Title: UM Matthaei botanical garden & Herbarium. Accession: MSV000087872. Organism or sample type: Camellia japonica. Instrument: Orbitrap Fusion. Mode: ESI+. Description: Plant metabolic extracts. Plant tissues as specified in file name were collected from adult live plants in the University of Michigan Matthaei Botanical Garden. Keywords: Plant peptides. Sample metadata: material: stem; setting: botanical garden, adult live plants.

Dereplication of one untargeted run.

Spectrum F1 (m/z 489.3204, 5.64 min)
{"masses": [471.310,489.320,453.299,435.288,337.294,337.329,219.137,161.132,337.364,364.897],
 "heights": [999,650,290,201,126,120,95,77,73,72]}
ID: Composition C29H45O6+; not identified further. Estimated probability 0.98.
Assigned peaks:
161.132 C12H17+
219.137 C14H19O2+
435.288 C29H39O3+ (loss of 3 H2O)
453.299 C29H41O4+ (loss of 2 H2O)
471.310 C29H43O5+ (loss of H2O)
489.320 C29H45O6+ precursor

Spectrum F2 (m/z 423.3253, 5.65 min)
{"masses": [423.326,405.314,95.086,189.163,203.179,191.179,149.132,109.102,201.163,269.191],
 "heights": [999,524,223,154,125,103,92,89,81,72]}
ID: Composition C29H43O2+; not identified further. Estimated probability 0.99.
Assigned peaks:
95.086 C7H11+
109.102 C8H13+
149.132 C11H17+
189.163 C14H21+
191.179 C14H23+
203.179 C15H23+
269.191 C19H25O+
405.314 C29H41O+ (loss of H2O)
423.326 C29H43O2+ precursor

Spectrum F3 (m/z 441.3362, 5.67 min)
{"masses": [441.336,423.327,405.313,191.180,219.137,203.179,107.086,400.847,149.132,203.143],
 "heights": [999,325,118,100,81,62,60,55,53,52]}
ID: Composition C29H45O3+; not identified further. Estimated probability 1.00.
Assigned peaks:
107.086 C8H11+
191.180 C14H23+
203.143 C14H19O+
203.179 C15H23+
423.327 C29H43O2+ (loss of H2O)
441.336 C29H45O3+ precursor
Possible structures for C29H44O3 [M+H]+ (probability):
CC12CCC3(CCC4(C)C(=C3C1)CCC1C3(C)CCC(O)C(C)(C)C3CCC14C)C(=O)O2 0.05
Pfaffic acid, CC12CCC3(C(=O)O)C(C1)C1=CCC4C5(C)CCC(O)C(C)(C)C5CCC4(C)C1(C)CC23 0.04
CC(=O)C1=C2C3CCC4C5(C)CCC(O)C(C)(C)C5CCC4(C)C3(C)CCC2(C)CC1=O 0.03
other 0.88

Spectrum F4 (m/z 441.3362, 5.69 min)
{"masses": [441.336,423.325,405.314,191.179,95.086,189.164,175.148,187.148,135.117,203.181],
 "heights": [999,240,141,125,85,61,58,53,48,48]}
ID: Composition C29H45O3+; not identified further. Estimated probability 0.99.
Assigned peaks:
95.086 C7H11+
135.117 C10H15+
175.148 C13H19+
187.148 C14H19+
189.164 C14H21+
203.181 C15H23+
405.314 C29H41O+ (loss of 2 H2O)
423.325 C29H43O2+ (loss of H2O)
441.336 C29H45O3+ precursor
Possible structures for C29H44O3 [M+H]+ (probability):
CC12CC(C(=O)O)C3C(C1)C1=CCC4C5(C)CCC(O)C(C)(C)C5CCC4(C)C1(C)CC32 0.17
CC(C)C1=C2C3CCC4C(C)(CCC5C(C)(C)C(O)CCC54C)C3CCC2(C=O)CC1=O 0.10
Pfaffic acid, CC12CCC3(C(=O)O)C(C1)C1=CCC4C5(C)CCC(O)C(C)(C)C5CCC4(C)C1(C)CC23 0.08
CC(=O)C1=C2C3CCC4C5(C)CCC(O)C(C)(C)C5CCC4(C)C3(C)CCC2(C)CC1=O 0.06
CC1C(=O)CCC2(C)C1CCC1(C)C2CC=C2C3CC(C)(C)CC(C(=O)O)C3CCC21C 0.03
other 0.56

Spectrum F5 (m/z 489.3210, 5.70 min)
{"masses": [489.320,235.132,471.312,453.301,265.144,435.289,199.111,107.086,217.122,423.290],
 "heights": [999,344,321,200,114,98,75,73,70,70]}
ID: Tentative composition C29H45O6+. Estimated probability 0.89.
Assigned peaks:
107.086 C8H11+
199.111 C14H15O+
217.122 C14H17O2+
235.132 C14H19O3+
265.144 C15H21O4+
423.290 C28H39O3+ (loss of CH6O3)
435.289 C29H39O3+ (loss of 3 H2O)
453.301 C29H41O4+ (loss of 2 H2O)
471.312 C29H43O5+ (loss of H2O)
489.320 C29H45O6+ precursor

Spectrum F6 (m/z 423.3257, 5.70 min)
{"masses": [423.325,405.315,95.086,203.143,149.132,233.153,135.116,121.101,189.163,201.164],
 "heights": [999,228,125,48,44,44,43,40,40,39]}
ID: Composition C29H43O2+; not identified further. Estimated probability 0.99.
Assigned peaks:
95.086 C7H11+
121.101 C9H13+
135.116 C10H15+
149.132 C11H17+
189.163 C14H21+
201.164 C15H21+
203.143 C14H19O+
233.153 C15H21O2+
405.315 C29H41O+ (loss of H2O)
423.325 C29H43O2+ precursor

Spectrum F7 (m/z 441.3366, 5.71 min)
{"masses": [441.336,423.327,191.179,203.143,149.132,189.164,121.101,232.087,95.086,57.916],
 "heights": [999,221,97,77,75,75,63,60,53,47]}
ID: Composition C29H45O3+; not identified further. Estimated probability 0.96.
Assigned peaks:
95.086 C7H11+
121.101 C9H13+
149.132 C11H17+
189.164 C14H21+
191.179 C14H23+
203.143 C14H19O+
423.327 C29H43O2+ (loss of H2O)
441.336 C29H45O3+ precursor

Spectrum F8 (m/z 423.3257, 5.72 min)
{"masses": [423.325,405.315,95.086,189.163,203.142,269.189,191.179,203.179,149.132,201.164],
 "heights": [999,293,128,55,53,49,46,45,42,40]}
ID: Composition C29H43O2+; not identified further. Estimated probability 0.99.
Assigned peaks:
95.086 C7H11+
149.132 C11H17+
189.163 C14H21+
191.179 C14H23+
201.164 C15H21+
203.142 C14H19O+
203.179 C15H23+
269.189 C19H25O+
405.315 C29H41O+ (loss of H2O)
423.325 C29H43O2+ precursor

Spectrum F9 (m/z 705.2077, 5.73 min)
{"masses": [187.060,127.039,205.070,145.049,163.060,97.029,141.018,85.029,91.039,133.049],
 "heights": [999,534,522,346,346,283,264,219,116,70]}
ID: Composition C26H41O22+; not identified further. Class: Organooxygen compounds. Estimated probability 0.96.
Assigned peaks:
85.029 C4H5O2+
91.039 C3H7O3+
97.029 C5H5O2+
127.039 C6H7O3+
133.049 C5H9O4+
141.018 C6H5O4+
145.049 C6H9O4+
163.060 C6H11O5+
187.060 C8H11O5+
205.070 C8H13O6+

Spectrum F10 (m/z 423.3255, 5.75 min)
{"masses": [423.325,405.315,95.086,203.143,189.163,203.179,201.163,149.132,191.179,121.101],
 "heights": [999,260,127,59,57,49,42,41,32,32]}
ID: Composition C29H43O2+; not identified further. Estimated probability 0.99.
Assigned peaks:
95.086 C7H11+
121.101 C9H13+
149.132 C11H17+
189.163 C14H21+
191.179 C14H23+
201.163 C15H21+
203.143 C14H19O+
203.179 C15H23+
405.315 C29H41O+ (loss of H2O)
423.325 C29H43O2+ precursor

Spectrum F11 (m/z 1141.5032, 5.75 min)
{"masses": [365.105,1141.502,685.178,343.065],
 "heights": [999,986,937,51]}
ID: Unassigned.

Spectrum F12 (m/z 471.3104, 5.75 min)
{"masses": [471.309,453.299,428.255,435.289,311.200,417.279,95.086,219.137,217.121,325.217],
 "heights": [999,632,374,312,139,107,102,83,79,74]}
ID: Composition C29H43O5+; not identified further. Estimated probability 0.98.
Assigned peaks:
95.086 C7H11+
219.137 C14H19O2+
311.200 C21H27O2+
325.217 C22H29O2+
417.279 C29H37O2+ (loss of 3 H2O)
428.255 C26H36O5+•
435.289 C29H39O3+ (loss of 2 H2O)
453.299 C29H41O4+ (loss of H2O)
471.309 C29H43O5+ precursor

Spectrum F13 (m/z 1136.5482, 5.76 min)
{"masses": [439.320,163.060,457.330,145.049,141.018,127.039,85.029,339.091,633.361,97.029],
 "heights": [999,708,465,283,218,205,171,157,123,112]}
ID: Composition C51H87NNaO25+; not identified further. Another ion of the same compound would help confirm this. Estimated probability 0.92.
Assigned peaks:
85.029 C4H5O2+
97.029 C5H5O2+
127.039 C6H7O3+
141.018 C6H5O4+
145.049 C6H9O4+
163.060 C6H11O5+

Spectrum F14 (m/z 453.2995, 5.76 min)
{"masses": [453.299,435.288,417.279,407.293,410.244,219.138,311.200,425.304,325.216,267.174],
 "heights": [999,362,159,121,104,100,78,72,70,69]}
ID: Composition C29H41O4+; not identified further. Class: Steroids and steroid derivatives. Estimated probability 1.00.
Assigned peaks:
219.138 C14H19O2+
267.174 C19H23O+
311.200 C21H27O2+
325.216 C22H29O2+
407.293 C28H39O2+ (loss of CH2O2)
410.244 C26H34O4+•
417.279 C29H37O2+ (loss of 2 H2O)
425.304 C28H41O3+ (loss of CO)
435.288 C29H39O3+ (loss of H2O)
453.299 C29H41O4+ precursor

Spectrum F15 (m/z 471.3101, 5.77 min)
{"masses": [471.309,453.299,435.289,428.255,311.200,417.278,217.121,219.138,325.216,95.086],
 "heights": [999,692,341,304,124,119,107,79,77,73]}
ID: Composition C29H43O5+; not identified further. Estimated probability 0.98.
Assigned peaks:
95.086 C7H11+
217.121 C14H17O2+
219.138 C14H19O2+
311.200 C21H27O2+
325.216 C22H29O2+
417.278 C29H37O2+ (loss of 3 H2O)
428.255 C26H36O5+•
435.289 C29H39O3+ (loss of 2 H2O)
453.299 C29H41O4+ (loss of H2O)
471.309 C29H43O5+ precursor

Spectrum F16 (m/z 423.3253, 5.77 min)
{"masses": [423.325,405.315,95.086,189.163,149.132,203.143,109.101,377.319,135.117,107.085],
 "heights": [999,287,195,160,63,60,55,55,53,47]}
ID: Composition C29H43O2+; not identified further. May be an in-source fragment. Estimated probability 0.99.
Assigned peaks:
95.086 C7H11+
107.085 C8H11+
109.101 C8H13+
135.117 C10H15+
149.132 C11H17+
189.163 C14H21+
203.143 C14H19O+
377.319 C28H41+ (loss of CH2O2)
405.315 C29H41O+ (loss of H2O)
423.325 C29H43O2+ precursor

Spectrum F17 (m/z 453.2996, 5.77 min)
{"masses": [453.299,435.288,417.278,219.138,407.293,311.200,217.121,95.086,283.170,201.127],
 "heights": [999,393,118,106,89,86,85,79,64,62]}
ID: Composition C29H41O4+; not identified further. Class: Steroids and steroid derivatives. Estimated probability 1.00.
Assigned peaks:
95.086 C7H11+
201.127 C14H17O+
219.138 C14H19O2+
283.170 C19H23O2+
311.200 C21H27O2+
407.293 C28H39O2+ (loss of CH2O2)
417.278 C29H37O2+ (loss of 2 H2O)
435.288 C29H39O3+ (loss of H2O)
453.299 C29H41O4+ precursor

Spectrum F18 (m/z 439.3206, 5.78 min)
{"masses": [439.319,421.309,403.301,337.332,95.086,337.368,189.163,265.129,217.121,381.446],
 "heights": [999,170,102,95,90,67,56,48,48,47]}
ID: Composition C29H43O3+; not identified further. Estimated probability 0.93.
Assigned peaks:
95.086 C7H11+
403.301 C29H39O+ (loss of 2 H2O)
421.309 C29H41O2+ (loss of H2O)
439.319 C29H43O3+ precursor

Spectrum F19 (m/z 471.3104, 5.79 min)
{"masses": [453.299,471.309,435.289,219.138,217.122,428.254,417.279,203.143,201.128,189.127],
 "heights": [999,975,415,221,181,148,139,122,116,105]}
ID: Composition C29H43O5+; not identified further. Estimated probability 0.98.
Assigned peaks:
189.127 C13H17O+
201.128 C14H17O+
203.143 C14H19O+
217.122 C14H17O2+
219.138 C14H19O2+
417.279 C29H37O2+ (loss of 3 H2O)
428.254 C26H36O5+•
435.289 C29H39O3+ (loss of 2 H2O)
453.299 C29H41O4+ (loss of H2O)
471.309 C29H43O5+ precursor

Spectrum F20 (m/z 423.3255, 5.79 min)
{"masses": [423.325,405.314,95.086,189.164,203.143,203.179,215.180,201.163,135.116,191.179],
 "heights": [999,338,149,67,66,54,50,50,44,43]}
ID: Composition C29H43O2+; not identified further. May be an in-source fragment. Estimated probability 0.99.
Assigned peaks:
95.086 C7H11+
135.116 C10H15+
189.164 C14H21+
191.179 C14H23+
201.163 C15H21+
203.143 C14H19O+
203.179 C15H23+
215.180 C16H23+
405.314 C29H41O+ (loss of H2O)
423.325 C29H43O2+ precursor

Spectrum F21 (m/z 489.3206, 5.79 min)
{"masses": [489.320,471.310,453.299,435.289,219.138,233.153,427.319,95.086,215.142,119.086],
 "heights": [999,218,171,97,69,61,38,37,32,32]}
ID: Composition C29H45O6+; not identified further. Estimated probability 0.99.
Assigned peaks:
95.086 C7H11+
119.086 C9H11+
215.142 C15H19O+
219.138 C14H19O2+
233.153 C15H21O2+
427.319 C28H43O3+ (loss of CH2O3)
435.289 C29H39O3+ (loss of 3 H2O)
453.299 C29H41O4+ (loss of 2 H2O)
471.310 C29H43O5+ (loss of H2O)
489.320 C29H45O6+ precursor

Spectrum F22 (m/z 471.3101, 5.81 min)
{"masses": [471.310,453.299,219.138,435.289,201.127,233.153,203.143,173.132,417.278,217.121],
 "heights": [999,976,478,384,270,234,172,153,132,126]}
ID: Composition C29H43O5+; not identified further. Estimated probability 0.98.
Assigned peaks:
173.132 C13H17+
201.127 C14H17O+
203.143 C14H19O+
219.138 C14H19O2+
233.153 C15H21O2+
417.278 C29H37O2+ (loss of 3 H2O)
435.289 C29H39O3+ (loss of 2 H2O)
453.299 C29H41O4+ (loss of H2O)
471.310 C29H43O5+ precursor

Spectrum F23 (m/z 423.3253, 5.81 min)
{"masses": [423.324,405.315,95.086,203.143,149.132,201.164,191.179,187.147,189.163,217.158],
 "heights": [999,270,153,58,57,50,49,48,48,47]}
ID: Composition C29H43O2+; not identified further. May be an in-source fragment. Estimated probability 0.99.
Assigned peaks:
95.086 C7H11+
149.132 C11H17+
189.163 C14H21+
191.179 C14H23+
201.164 C15H21+
203.143 C14H19O+
217.158 C15H21O+
405.315 C29H41O+ (loss of H2O)
423.324 C29H43O2+ precursor

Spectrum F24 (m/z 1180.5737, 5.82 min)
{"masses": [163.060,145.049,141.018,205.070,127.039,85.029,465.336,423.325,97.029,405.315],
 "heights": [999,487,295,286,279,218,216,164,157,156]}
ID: C55H90NO26+; most likely C55H86O26 as [M+NH4]+. No structure assigned. Estimated probability 0.94.
Assigned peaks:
85.029 C4H5O2+
97.029 C5H5O2+
127.039 C6H7O3+
141.018 C6H5O4+
145.049 C6H9O4+
163.060 C6H11O5+
205.070 C8H13O6+
405.315 C29H41O+
423.325 C29H43O2+
465.336 C31H45O3+

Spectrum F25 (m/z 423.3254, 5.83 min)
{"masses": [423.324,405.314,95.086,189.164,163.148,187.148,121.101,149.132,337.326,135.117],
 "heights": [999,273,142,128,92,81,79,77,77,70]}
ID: Composition C29H43O2+; not identified further. May be an in-source fragment. Estimated probability 0.99.
Assigned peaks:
95.086 C7H11+
121.101 C9H13+
135.117 C10H15+
149.132 C11H17+
163.148 C12H19+
187.148 C14H19+
189.164 C14H21+
405.314 C29H41O+ (loss of H2O)
423.324 C29H43O2+ precursor

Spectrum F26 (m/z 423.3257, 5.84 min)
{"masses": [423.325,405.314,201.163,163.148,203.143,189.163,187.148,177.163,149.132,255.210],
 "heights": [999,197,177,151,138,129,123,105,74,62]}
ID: Composition C29H43O2+; not identified further. Estimated probability 0.94.
Assigned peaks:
149.132 C11H17+
163.148 C12H19+
177.163 C13H21+
187.148 C14H19+
189.163 C14H21+
201.163 C15H21+
203.143 C14H19O+
255.210 C19H27+
405.314 C29H41O+ (loss of H2O)
423.325 C29H43O2+ precursor

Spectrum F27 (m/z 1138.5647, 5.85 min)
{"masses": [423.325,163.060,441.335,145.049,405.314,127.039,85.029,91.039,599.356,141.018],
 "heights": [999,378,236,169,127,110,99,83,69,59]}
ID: C53H88NO25+; most likely C53H84O25 as [M+NH4]+. No structure assigned. Class: Prenol lipids. Estimated probability 0.95.
Assigned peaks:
85.029 C4H5O2+
91.039 C3H7O3+
127.039 C6H7O3+
141.018 C6H5O4+
145.049 C6H9O4+
163.060 C6H11O5+
405.314 C29H41O+
423.325 C29H43O2+
441.335 C29H45O3+

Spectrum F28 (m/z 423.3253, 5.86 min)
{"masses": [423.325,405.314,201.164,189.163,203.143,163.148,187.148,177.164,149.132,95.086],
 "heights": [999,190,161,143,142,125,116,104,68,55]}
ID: Composition C29H43O2+; not identified further. Estimated probability 0.99.
Assigned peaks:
95.086 C7H11+
149.132 C11H17+
163.148 C12H19+
177.164 C13H21+
187.148 C14H19+
189.163 C14H21+
201.164 C15H21+
203.143 C14H19O+
405.314 C29H41O+ (loss of H2O)
423.325 C29H43O2+ precursor

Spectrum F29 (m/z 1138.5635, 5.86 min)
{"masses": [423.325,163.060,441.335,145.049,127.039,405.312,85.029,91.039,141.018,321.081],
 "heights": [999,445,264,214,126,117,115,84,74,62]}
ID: C53H88NO25+; most likely C53H84O25 as [M+NH4]+. No structure assigned. Class: Prenol lipids. Estimated probability 0.96.
Assigned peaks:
85.029 C4H5O2+
91.039 C3H7O3+
127.039 C6H7O3+
141.018 C6H5O4+
145.049 C6H9O4+
163.060 C6H11O5+
321.081 C12H17O10+
423.325 C29H43O2+
441.335 C29H45O3+

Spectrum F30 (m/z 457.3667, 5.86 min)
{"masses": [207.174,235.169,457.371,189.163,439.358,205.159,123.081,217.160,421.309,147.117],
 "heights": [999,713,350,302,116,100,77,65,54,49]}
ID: Composition C30H49O3+; not identified further. Class: Prenol lipids. Estimated probability 1.00.
Assigned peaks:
123.081 C8H11O+
147.117 C11H15+
189.163 C14H21+
205.159 C14H21O+
207.174 C14H23O+
217.160 C15H21O+
235.169 C15H23O2+
439.358 C30H47O2+ (loss of H2O)
457.371 C30H49O3+ precursor
